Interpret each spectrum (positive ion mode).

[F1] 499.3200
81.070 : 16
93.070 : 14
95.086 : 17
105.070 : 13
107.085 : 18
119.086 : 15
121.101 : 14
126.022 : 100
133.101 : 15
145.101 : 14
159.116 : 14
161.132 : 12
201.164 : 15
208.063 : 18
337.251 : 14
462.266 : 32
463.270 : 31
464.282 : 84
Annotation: Best ion formula, uncertain: C26H47N2O5S+. Likely class: Steroids and steroid derivatives. Elutes at 6.4 min.
Chance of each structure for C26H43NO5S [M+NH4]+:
8% CC(CCC(=O)NCCS(=O)(=O)O)C1CCC2C3CC=C4CC(O)CCC4(C)C3CCC12C
3% CC(CCC(=O)NCCS(=O)(=O)O)C1CCC2C3C(O)CC4CC=CCC4(C)C3CCC12C (in silico)
89% other
Peak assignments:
464.282 = C26H42NO4S+
208.063 = C7H14NO4S+
201.164 = C15H21+
161.132 = C12H17+
159.116 = C12H15+
145.101 = C11H13+
133.101 = C10H13+
126.022 = C2H8NO3S+
121.101 = C9H13+
119.086 = C9H11+
107.085 = C8H11+
105.070 = C8H9+
95.086 = C7H11+
93.070 = C7H9+
81.070 = C6H9+

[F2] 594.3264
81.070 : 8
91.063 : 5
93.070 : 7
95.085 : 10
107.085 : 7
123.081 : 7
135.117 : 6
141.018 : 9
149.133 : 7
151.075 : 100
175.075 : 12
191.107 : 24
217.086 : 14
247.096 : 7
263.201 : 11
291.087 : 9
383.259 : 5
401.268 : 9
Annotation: Ion C31H48NO10+, likely [M+NH4]+ of C31H44O10; structure open. Elutes at 6.7 min.
Peak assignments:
401.268 = C25H37O4+
383.259 = C25H35O3+
291.087 = C15H15O6+
263.201 = C17H27O2+
247.096 = C14H15O4+
217.086 = C13H13O3+
191.107 = C12H15O2+
175.075 = C11H11O2+
151.075 = C9H11O2+
149.133 = C11H17+
141.018 = C6H5O4+
135.117 = C10H15+
123.081 = C8H11O+
107.085 = C8H11+
95.085 = C7H11+
93.070 = C7H9+
81.070 = C6H9+

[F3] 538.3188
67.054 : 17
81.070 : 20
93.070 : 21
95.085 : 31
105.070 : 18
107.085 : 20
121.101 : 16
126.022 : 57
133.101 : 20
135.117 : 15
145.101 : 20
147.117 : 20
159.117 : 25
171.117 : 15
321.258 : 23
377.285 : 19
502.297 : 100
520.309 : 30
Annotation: Composition C29H48NO6S+; not identified further. Likely class: Steroids and steroid derivatives. Elutes at 6.6 min.
Peak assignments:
520.309 = C29H46NO5S+
502.297 = C29H44NO4S+
377.285 = C27H37O+
321.258 = C24H33+
171.117 = C13H15+
159.117 = C12H15+
147.117 = C11H15+
145.101 = C11H13+
135.117 = C10H15+
133.101 = C10H13+
126.022 = C2H8NO3S+
121.101 = C9H13+
107.085 = C8H11+
105.070 = C8H9+
95.085 = C7H11+
93.070 = C7H9+
81.070 = C6H9+
67.054 = C5H7+

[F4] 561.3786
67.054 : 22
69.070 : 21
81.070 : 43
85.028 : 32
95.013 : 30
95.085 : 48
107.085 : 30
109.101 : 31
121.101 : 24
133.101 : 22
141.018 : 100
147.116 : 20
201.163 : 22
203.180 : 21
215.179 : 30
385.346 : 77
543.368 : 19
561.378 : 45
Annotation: Best ion formula, uncertain: C33H53O7+. Elutes at 7.1 min.
Peak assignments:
561.378 = C33H53O7+ precursor
543.368 = C33H51O6+
385.346 = C27H45O+
215.179 = C16H23+
203.180 = C15H23+
201.163 = C15H21+
147.116 = C11H15+
141.018 = C6H5O4+
133.101 = C10H13+
121.101 = C9H13+
109.101 = C8H13+
107.085 = C8H11+
95.085 = C7H11+
95.013 = C5H3O2+
85.028 = C4H5O2+
81.070 = C6H9+
69.070 = C5H9+
67.054 = C5H7+

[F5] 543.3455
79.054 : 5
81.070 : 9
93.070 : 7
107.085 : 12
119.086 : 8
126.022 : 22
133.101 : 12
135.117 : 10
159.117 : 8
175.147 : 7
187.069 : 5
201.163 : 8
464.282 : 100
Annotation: Composition C28H51N2O6S+; not identified further. Likely class: Steroids and steroid derivatives. Elutes at 6.4 min.
Chance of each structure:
5% CC(CCC(=O)NCCS(=O)(=O)O)C1CCC2C3C(O)CC4CC(NCCO)CCC4(C)C3CCC12C as [M+H]+ (in silico)
4% CC(CCC(=O)NCCS(=O)(=O)O)C1CCC2C3C(OCCN)CC4CC(O)CCC4(C)C3CCC12C as [M+H]+ (in silico)
4% CC(CCC=CC(=O)NCCS(=O)(=O)O)C1CCC2C3C(O)CC4CC(O)CCC4(C)C3CCC12C as [M+NH4]+
87% other
Peak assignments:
464.282 = C26H42NO4S+
201.163 = C15H21+
175.147 = C13H19+
159.117 = C12H15+
135.117 = C10H15+
133.101 = C10H13+
126.022 = C2H8NO3S+
119.086 = C9H11+
107.085 = C8H11+
93.070 = C7H9+
81.070 = C6H9+
79.054 = C6H7+

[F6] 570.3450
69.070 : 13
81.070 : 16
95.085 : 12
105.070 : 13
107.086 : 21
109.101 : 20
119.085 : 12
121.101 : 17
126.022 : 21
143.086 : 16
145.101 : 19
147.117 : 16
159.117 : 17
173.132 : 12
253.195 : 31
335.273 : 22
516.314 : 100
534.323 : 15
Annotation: Ion C30H52NO7S+, likely [M+H]+ of C30H51NO7S; structure open. Likely class: Steroids and steroid derivatives. Elutes at 6.7 min.
Peak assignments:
534.323 = C30H48NO5S+
516.314 = C30H46NO4S+
253.195 = C19H25+
173.132 = C13H17+
159.117 = C12H15+
147.117 = C11H15+
145.101 = C11H13+
143.086 = C11H11+
126.022 = C2H8NO3S+
121.101 = C9H13+
119.085 = C9H11+
109.101 = C8H13+
107.086 = C8H11+
105.070 = C8H9+
95.085 = C7H11+
81.070 = C6H9+
69.070 = C5H9+

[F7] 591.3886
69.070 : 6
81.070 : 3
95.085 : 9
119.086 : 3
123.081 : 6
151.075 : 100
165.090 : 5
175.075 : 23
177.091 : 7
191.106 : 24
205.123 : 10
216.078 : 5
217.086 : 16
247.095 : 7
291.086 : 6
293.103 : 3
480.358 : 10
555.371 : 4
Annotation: Composition C34H55O8+; not identified further. Likely class: Prenol lipids. Elutes at 8.1 min.
Peak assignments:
291.086 = C15H15O6+
247.095 = C14H15O4+
217.086 = C13H13O3+
205.123 = C13H17O2+
191.106 = C12H15O2+
177.091 = C11H13O2+
175.075 = C11H11O2+
165.090 = C10H13O2+
151.075 = C9H11O2+
123.081 = C8H11O+
95.085 = C7H11+
69.070 = C5H9+

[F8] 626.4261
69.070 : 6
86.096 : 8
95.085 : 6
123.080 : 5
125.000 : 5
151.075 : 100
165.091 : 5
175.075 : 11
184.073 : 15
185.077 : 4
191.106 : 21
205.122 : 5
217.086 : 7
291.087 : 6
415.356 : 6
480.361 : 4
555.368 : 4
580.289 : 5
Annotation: Ion C34H60NO9+, likely [M+NH4]+ of C34H56O9; structure open. Likely class: Prenol lipids. Elutes at 8.1 min.
Peak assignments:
415.356 = C28H47O2+
291.087 = C15H15O6+
217.086 = C13H13O3+
205.122 = C13H17O2+
191.106 = C12H15O2+
184.073 = C9H12O4+•
175.075 = C11H11O2+
165.091 = C10H13O2+
151.075 = C9H11O2+
123.080 = C8H11O+
95.085 = C7H11+
69.070 = C5H9+

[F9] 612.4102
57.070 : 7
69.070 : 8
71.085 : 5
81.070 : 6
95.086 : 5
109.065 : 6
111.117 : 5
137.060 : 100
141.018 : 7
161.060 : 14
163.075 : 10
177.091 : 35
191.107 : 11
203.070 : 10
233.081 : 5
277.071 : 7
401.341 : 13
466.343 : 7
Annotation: Ion C33H58NO9+, likely [M+NH4]+ of C33H54O9; structure open. Likely class: Prenol lipids. Elutes at 7.9 min.
Peak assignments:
401.341 = C27H45O2+
277.071 = C14H13O6+
233.081 = C13H13O4+
203.070 = C12H11O3+
191.107 = C12H15O2+
177.091 = C11H13O2+
163.075 = C10H11O2+
161.060 = C10H9O2+
141.018 = C6H5O4+
137.060 = C8H9O2+
111.117 = C8H15+
109.065 = C7H9O+
95.086 = C7H11+
81.070 = C6H9+
71.085 = C5H11+
69.070 = C5H9+
57.070 = C4H9+

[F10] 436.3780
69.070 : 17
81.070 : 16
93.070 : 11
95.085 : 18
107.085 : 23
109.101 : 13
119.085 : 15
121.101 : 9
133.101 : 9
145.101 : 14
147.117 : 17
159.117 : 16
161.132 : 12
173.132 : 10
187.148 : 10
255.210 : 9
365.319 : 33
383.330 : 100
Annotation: Composition C27H50NO3+; not identified further. Likely class: Steroids and steroid derivatives. Elutes at 8.4 min.
Peak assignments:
383.330 = C27H43O+
365.319 = C27H41+
187.148 = C14H19+
173.132 = C13H17+
161.132 = C12H17+
159.117 = C12H15+
147.117 = C11H15+
145.101 = C11H13+
133.101 = C10H13+
121.101 = C9H13+
119.085 = C9H11+
109.101 = C8H13+
107.085 = C8H11+
95.085 = C7H11+
93.070 = C7H9+
81.070 = C6H9+
69.070 = C5H9+

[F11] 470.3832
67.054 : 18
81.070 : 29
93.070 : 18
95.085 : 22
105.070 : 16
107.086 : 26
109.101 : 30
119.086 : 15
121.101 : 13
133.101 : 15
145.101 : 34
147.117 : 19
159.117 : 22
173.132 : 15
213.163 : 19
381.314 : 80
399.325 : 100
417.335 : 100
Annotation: Level 3: related to the [M+NH4]+ ion of a known compound, CCC1C(O)C2C(CC(O)C3(C)C(C(C)CC(C)C(=O)O)CCC23)C2(C)CCC(O)CC12, with +H2 (+2.0157 Da). Formula C27H48O5, [M+NH4]+. Suggests two more hydrogens (a reduced form). Treat the relationship as a lead only. Elutes at 6.4 min.
Peak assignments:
417.335 = C27H45O3+
399.325 = C27H43O2+
213.163 = C16H21+
173.132 = C13H17+
159.117 = C12H15+
147.117 = C11H15+
145.101 = C11H13+
133.101 = C10H13+
121.101 = C9H13+
119.086 = C9H11+
109.101 = C8H13+
107.086 = C8H11+
105.070 = C8H9+
95.085 = C7H11+
93.070 = C7H9+
81.070 = C6H9+
67.054 = C5H7+

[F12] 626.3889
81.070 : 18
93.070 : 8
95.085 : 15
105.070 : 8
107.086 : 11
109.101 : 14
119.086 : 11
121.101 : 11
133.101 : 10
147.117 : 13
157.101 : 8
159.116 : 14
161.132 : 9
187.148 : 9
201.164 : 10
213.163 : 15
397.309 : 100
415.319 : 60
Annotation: Ion C33H56NO10+, likely [M+NH4]+ of C33H52O10; structure open. Elutes at 6.9 min.
Peak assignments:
415.319 = C27H43O3+
397.309 = C27H41O2+
213.163 = C16H21+
201.164 = C15H21+
187.148 = C14H19+
161.132 = C12H17+
159.116 = C12H15+
157.101 = C12H13+
147.117 = C11H15+
133.101 = C10H13+
121.101 = C9H13+
119.086 = C9H11+
109.101 = C8H13+
107.086 = C8H11+
105.070 = C8H9+
95.085 = C7H11+
93.070 = C7H9+
81.070 = C6H9+

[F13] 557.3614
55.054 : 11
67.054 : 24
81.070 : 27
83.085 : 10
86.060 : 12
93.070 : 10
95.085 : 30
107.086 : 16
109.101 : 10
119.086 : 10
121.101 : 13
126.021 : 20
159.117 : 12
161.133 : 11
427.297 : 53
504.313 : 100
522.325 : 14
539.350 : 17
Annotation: Ion C29H53N2O6S+, likely [M+NH4]+ of C29H49NO6S; structure open. Likely class: Steroids and steroid derivatives. Elutes at 7.7 min.
Peak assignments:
539.350 = C29H51N2O5S+
522.325 = C29H48NO5S+
504.313 = C29H46NO4S+
427.297 = C23H43N2O3S+
161.133 = C12H17+
159.117 = C12H15+
126.021 = C2H8NO3S+
121.101 = C9H13+
119.086 = C9H11+
109.101 = C8H13+
107.086 = C8H11+
95.085 = C7H11+
93.070 = C7H9+
86.060 = C4H8NO+
83.085 = C6H11+
81.070 = C6H9+
67.054 = C5H7+
55.054 = C4H7+

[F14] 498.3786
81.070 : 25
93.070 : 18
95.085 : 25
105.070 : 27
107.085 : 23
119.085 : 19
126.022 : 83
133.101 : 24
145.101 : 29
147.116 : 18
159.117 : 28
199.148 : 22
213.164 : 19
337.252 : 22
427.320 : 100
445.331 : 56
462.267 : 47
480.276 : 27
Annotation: Ion C28H52NO6+, likely [M+NH4]+ of C28H48O6; structure open. Likely class: Steroids and steroid derivatives. Elutes at 6.7 min.
Chance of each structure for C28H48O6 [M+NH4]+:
8% COC(=O)C(CO)CCCC(C)C1CCC2C3C(O)CC4CC(O)CCC4(C)C3CC(O)C12C
7% CC(C)C(CCC(C)C1CCC2C3C(O)CC4CC(O)C(O)CC4(C)C3CC(O)C12C)C(=O)O
6% CC(CCC(C)(O)C(C)C(=O)O)C1CCC2C3C(O)CC4CC(O)CCC4(C)C3CC(O)C12C
79% other
Peak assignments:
445.331 = C28H45O4+
427.320 = C28H43O3+
213.164 = C16H21+
199.148 = C15H19+
159.117 = C12H15+
147.116 = C11H15+
145.101 = C11H13+
133.101 = C10H13+
119.085 = C9H11+
107.085 = C8H11+
105.070 = C8H9+
95.085 = C7H11+
93.070 = C7H9+
81.070 = C6H9+

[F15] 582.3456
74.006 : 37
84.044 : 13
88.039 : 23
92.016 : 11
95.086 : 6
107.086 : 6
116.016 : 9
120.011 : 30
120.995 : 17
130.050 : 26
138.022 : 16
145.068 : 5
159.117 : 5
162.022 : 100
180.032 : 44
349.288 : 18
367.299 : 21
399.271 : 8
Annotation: Formula C31H51NO7S ([M+H]+), rings plus double bonds: 7. No structure assigned. Elutes at 6.2 min.
Peak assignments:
399.271 = C26H39OS+
367.299 = C26H39O+
349.288 = C26H37+
180.032 = C5H10NO4S+
162.022 = C5H8NO3S+
159.117 = C12H15+
145.068 = C7H13OS+
138.022 = C3H8NO3S+
130.050 = C5H8NO3+
120.995 = C3H5O3S+
120.011 = C3H6NO2S+
116.016 = C4H6NOS+
107.086 = C8H11+
95.086 = C7H11+
92.016 = C2H6NOS+
88.039 = C3H6NO2+
84.044 = C4H6NO+
74.006 = C2H4NS+

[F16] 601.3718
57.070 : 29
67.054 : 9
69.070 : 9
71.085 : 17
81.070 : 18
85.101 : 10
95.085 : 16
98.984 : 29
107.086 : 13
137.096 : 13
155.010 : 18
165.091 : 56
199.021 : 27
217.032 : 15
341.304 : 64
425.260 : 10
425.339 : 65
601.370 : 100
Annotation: Composition C33H54NaO8+; not identified further. Another ion of the same compound would help confirm this. Elutes at 7.7 min.
Peak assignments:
601.370 = C33H54NaO8+ precursor
425.339 = C27H46NaO2+
341.304 = C21H41O3+
217.032 = C6H10NaO7+
199.021 = C6H8NaO6+
165.091 = C10H13O2+
137.096 = C9H13O+
107.086 = C8H11+
95.085 = C7H11+
85.101 = C6H13+
81.070 = C6H9+
71.085 = C5H11+
69.070 = C5H9+
67.054 = C5H7+
57.070 = C4H9+

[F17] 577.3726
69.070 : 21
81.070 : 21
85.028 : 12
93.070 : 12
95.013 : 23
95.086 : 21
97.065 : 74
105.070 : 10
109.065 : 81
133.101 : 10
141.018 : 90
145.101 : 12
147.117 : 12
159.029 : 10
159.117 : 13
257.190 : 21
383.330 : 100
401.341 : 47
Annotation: Ion C33H53O8+, likely [M+H]+ of C33H52O8; structure open. Elutes at 7.2 min.
Peak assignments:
401.341 = C27H45O2+
383.330 = C27H43O+
257.190 = C18H25O+
159.117 = C12H15+
159.029 = C6H7O5+
147.117 = C11H15+
145.101 = C11H13+
141.018 = C6H5O4+
133.101 = C10H13+
109.065 = C7H9O+
105.070 = C8H9+
97.065 = C6H9O+
95.086 = C7H11+
95.013 = C5H3O2+
93.070 = C7H9+
85.028 = C4H5O2+
81.070 = C6H9+
69.070 = C5H9+

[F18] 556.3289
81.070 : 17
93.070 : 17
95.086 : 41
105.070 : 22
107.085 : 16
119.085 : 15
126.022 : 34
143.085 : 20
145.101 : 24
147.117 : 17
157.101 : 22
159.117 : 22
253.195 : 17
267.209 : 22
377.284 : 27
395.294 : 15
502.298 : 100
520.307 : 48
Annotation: Ion C29H50NO7S+, likely [M+H]+ of C29H49NO7S; structure open. Likely class: Steroids and steroid derivatives. Elutes at 6.3 min.
Peak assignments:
520.307 = C29H46NO5S+
502.298 = C29H44NO4S+
395.294 = C27H39O2+
377.284 = C27H37O+
253.195 = C19H25+
159.117 = C12H15+
157.101 = C12H13+
147.117 = C11H15+
145.101 = C11H13+
143.085 = C11H11+
126.022 = C2H8NO3S+
119.085 = C9H11+
107.085 = C8H11+
105.070 = C8H9+
95.086 = C7H11+
93.070 = C7H9+
81.070 = C6H9+

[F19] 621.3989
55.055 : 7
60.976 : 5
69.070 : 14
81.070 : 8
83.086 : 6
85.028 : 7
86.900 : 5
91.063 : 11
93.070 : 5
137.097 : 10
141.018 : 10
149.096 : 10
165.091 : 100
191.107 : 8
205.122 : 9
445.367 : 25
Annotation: Composition C35H57O9+; not identified further. Likely class: Prenol lipids. Elutes at 8.4 min.
Peak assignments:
445.367 = C29H49O3+
205.122 = C13H17O2+
191.107 = C12H15O2+
165.091 = C10H13O2+
149.096 = C10H13O+
141.018 = C6H5O4+
137.097 = C9H13O+
93.070 = C7H9+
85.028 = C4H5O2+
83.086 = C6H11+
81.070 = C6H9+
69.070 = C5H9+
55.055 = C4H7+

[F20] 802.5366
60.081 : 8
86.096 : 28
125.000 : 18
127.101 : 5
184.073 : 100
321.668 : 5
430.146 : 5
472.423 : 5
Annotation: PC 38:8, C46H76NO8P, [M+H]+; phosphatidylcholine by its class-specific fragments. Only the total of carbons and double bonds is known. Elutes at 9.5 min.
Peak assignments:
184.073 = C5H15NO4P+
125.000 = C2H6O4P+
86.096 = C5H12N+
60.081 = C3H10N+

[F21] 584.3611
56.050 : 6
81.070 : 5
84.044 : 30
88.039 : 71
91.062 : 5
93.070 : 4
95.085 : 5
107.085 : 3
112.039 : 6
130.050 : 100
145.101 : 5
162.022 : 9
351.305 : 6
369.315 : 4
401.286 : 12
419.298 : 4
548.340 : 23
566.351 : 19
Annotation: Formula C31H53NO7S ([M+H]+), rings plus double bonds: 6. No structure assigned. Elutes at 6.1 min.
Peak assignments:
566.351 = C31H52NO6S+
548.340 = C31H50NO5S+
401.286 = C26H41OS+
351.305 = C26H39+
162.022 = C5H8NO3S+
145.101 = C11H13+
130.050 = C5H8NO3+
112.039 = C5H6NO2+
95.085 = C7H11+
88.039 = C3H6NO2+
84.044 = C4H6NO+
81.070 = C6H9+
56.050 = C3H6N+

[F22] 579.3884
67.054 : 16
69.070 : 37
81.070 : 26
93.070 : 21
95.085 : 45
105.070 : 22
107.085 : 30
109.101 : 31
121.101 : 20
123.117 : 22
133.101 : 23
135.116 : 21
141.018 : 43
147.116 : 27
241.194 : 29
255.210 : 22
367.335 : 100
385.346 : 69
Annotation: Composition C33H55O8+; not identified further. Elutes at 7.6 min.
Peak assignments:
385.346 = C27H45O+
367.335 = C27H43+
255.210 = C19H27+
241.194 = C18H25+
147.116 = C11H15+
141.018 = C6H5O4+
135.116 = C10H15+
133.101 = C10H13+
123.117 = C9H15+
121.101 = C9H13+
109.101 = C8H13+
107.085 = C8H11+
105.070 = C8H9+
95.085 = C7H11+
93.070 = C7H9+
81.070 = C6H9+
69.070 = C5H9+
67.054 = C5H7+

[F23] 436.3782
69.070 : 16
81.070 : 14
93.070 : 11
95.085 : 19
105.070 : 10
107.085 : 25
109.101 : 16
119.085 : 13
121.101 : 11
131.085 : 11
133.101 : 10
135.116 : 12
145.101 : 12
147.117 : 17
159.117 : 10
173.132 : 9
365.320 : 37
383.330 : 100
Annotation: Composition C27H50NO3+; not identified further. Likely class: Steroids and steroid derivatives. Elutes at 7.7 min.
Peak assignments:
383.330 = C27H43O+
365.320 = C27H41+
173.132 = C13H17+
159.117 = C12H15+
147.117 = C11H15+
145.101 = C11H13+
135.116 = C10H15+
133.101 = C10H13+
131.085 = C10H11+
121.101 = C9H13+
119.085 = C9H11+
109.101 = C8H13+
107.085 = C8H11+
105.070 = C8H9+
95.085 = C7H11+
93.070 = C7H9+
81.070 = C6H9+
69.070 = C5H9+

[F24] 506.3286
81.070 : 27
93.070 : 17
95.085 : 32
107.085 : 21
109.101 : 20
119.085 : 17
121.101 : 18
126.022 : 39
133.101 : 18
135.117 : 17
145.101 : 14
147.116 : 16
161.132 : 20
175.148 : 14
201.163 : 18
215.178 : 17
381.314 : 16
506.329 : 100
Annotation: Composition C29H48NO4S+; not identified further. Likely class: Steroids and steroid derivatives. Elutes at 7.6 min.
Peak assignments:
506.329 = C29H48NO4S+ precursor
381.314 = C27H41O+
215.178 = C16H23+
201.163 = C15H21+
175.148 = C13H19+
161.132 = C12H17+
147.116 = C11H15+
145.101 = C11H13+
135.117 = C10H15+
133.101 = C10H13+
126.022 = C2H8NO3S+
121.101 = C9H13+
119.085 = C9H11+
109.101 = C8H13+
107.085 = C8H11+
95.085 = C7H11+
93.070 = C7H9+
81.070 = C6H9+

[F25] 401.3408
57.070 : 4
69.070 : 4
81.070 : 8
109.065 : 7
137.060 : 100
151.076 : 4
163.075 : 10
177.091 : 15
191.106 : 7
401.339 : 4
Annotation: Composition C27H45O2+; not identified further. Elutes at 7.9 min.
Peak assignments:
401.339 = C27H45O2+ precursor
191.106 = C12H15O2+
177.091 = C11H13O2+
163.075 = C10H11O2+
137.060 = C8H9O2+
109.065 = C7H9O+
81.070 = C6H9+

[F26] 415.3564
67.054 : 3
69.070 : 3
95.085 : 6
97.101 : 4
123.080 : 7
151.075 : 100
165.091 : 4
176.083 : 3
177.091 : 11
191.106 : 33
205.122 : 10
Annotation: Best ion formula, uncertain: C28H47O2+. Likely class: Prenol lipids. Elutes at 8.1 min.
Peak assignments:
205.122 = C13H17O2+
191.106 = C12H15O2+
177.091 = C11H13O2+
151.075 = C9H11O2+
123.080 = C8H11O+
95.085 = C7H11+

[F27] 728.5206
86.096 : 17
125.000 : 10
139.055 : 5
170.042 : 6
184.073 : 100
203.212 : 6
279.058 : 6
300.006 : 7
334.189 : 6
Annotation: Lipid: PC 32:3 (C40H74NO8P, [M+H]+). Elutes at 9.8 min.
Peak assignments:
184.073 = C5H15NO4P+
139.055 = C11H7+
125.000 = C2H6O4P+
86.096 = C5H12N+

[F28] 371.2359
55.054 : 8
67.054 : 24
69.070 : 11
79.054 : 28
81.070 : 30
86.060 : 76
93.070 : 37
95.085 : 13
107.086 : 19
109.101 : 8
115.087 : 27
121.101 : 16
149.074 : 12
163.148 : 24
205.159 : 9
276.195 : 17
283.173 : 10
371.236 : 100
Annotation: Best ion formula, uncertain: C19H35N2O3S+. Elutes at 6.7 min.
Peak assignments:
371.236 = C19H35N2O3S+ precursor
283.173 = C16H27O2S+
276.195 = C17H26NO2+
205.159 = C14H21O+
163.148 = C12H19+
149.074 = C5H13N2OS+
121.101 = C9H13+
115.087 = C5H11N2O+
109.101 = C8H13+
107.086 = C8H11+
95.085 = C7H11+
93.070 = C7H9+
86.060 = C4H8NO+
81.070 = C6H9+
79.054 = C6H7+
69.070 = C5H9+
67.054 = C5H7+
55.054 = C4H7+

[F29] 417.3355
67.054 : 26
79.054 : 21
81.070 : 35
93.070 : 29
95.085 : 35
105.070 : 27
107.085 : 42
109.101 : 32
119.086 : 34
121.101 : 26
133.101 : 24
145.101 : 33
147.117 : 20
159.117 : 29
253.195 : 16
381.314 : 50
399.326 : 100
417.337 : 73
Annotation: Composition C27H45O3+; not identified further. Elutes at 6.6 min.
Peak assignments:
417.337 = C27H45O3+ precursor
399.326 = C27H43O2+
381.314 = C27H41O+
159.117 = C12H15+
147.117 = C11H15+
145.101 = C11H13+
133.101 = C10H13+
121.101 = C9H13+
119.086 = C9H11+
109.101 = C8H13+
107.085 = C8H11+
105.070 = C8H9+
95.085 = C7H11+
93.070 = C7H9+
81.070 = C6H9+
79.054 = C6H7+
67.054 = C5H7+

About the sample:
Organism or sample type: Mus musculus
Mass spectrometer: Q Exactive
Material: gallbladder
Extract: 70% methanol
Title: BAAT knockout mouse metabolome
